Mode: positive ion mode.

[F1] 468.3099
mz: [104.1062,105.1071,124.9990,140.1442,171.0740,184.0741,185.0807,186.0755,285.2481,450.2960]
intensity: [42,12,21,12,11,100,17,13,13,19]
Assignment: Ion formula C22H47NO7P+; adduct and structure open. Class: Glycerophospholipids. Elutes at 5.7 min.
Peak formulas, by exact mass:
- m/z 104.1062 C5H14NO+
- m/z 124.9990 C2H6O4P+
- m/z 140.1442 C9H18N+
- m/z 185.0807 C9H13O4+
- m/z 186.0755 C8H12NO4+
- m/z 450.2960 C22H45NO6P+ (H2O lost)

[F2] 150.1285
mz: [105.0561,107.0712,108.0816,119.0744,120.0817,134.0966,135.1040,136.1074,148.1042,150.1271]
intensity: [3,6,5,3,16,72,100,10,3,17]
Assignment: Ion formula C10H16N+; adduct and structure open. Elutes at 6.6 min.
Peak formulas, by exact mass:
- m/z 108.0816 C7H10N+ (C3H6 lost)
- m/z 120.0817 C8H10N+ (C2H6 lost)
- m/z 134.0966 C9H12N+ (CH4 lost)
- m/z 150.1271 precursor

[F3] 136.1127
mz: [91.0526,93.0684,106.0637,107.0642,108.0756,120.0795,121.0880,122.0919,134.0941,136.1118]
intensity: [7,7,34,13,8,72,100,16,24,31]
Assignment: Ion formula C9H14N+; adduct and structure open. Class: Pyridines and derivatives. Elutes at 11.4 min.
Peak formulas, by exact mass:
- m/z 91.0526 C7H7+ (C2H7N lost)
- m/z 93.0684 C7H9+ (C2H5N lost)
- m/z 106.0637 C7H8N+ (C2H6 lost)
- m/z 120.0795 C8H10N+ (CH4 lost)
- m/z 136.1118 precursor

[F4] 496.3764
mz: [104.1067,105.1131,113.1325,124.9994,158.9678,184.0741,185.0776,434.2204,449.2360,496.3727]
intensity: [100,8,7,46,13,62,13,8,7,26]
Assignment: Ion formula C25H55NO6P+; adduct and structure open. Class: Glycerophospholipids. Elutes at 6.6 min.
Peak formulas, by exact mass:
- m/z 104.1067 C5H14NO+
- m/z 113.1325 C8H17+
- m/z 124.9994 C2H6O4P+
- m/z 496.3727 precursor

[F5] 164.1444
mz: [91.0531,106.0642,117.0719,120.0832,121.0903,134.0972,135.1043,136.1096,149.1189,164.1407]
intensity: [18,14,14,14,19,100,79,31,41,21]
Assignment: Likely formula C11H17N ([M+H]+, ion C11H18N+). Class: Pyridines and derivatives. Elutes at 11.8 min.
Peak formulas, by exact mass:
- m/z 91.0531 C7H7+ (C4H11N lost)
- m/z 106.0642 C7H8N+ (C4H10 lost)
- m/z 134.0972 C9H12N+ (C2H6 lost)

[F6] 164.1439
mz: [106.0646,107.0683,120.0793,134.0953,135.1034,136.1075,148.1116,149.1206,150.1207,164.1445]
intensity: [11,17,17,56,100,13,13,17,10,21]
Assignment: Likely formula C11H17N ([M+H]+, ion C11H18N+). Class: Pyridines and derivatives. Elutes at 10.7 min.
Peak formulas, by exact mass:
- m/z 106.0646 C7H8N+ (C4H10 lost)
- m/z 120.0793 C8H10N+ (C3H8 lost)
- m/z 134.0953 C9H12N+ (C2H6 lost)
- m/z 148.1116 C10H14N+ (CH4 lost)
- m/z 164.1445 precursor

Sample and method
Source given for the study: Scleractinia
Mass spectrometer: maXis
Preparation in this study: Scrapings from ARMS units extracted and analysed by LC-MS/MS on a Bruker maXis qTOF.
Study design: Scrapings from autonomous reef monitoring structures (ARMS) deployed around Papua New Guinea along a known pH gradient were profiled by LC-MS. The study aims to relate the metabolomes of the reef communities to the pH gradient.
Sample: material: ARMS unit scrapings; method: maXis qTOF LC-MS; setting: coral reef with pH gradient, Papua New Guinea
Data set: Papua New Guinea pH gradient ARMS
Tags: marine, coral, ARMS
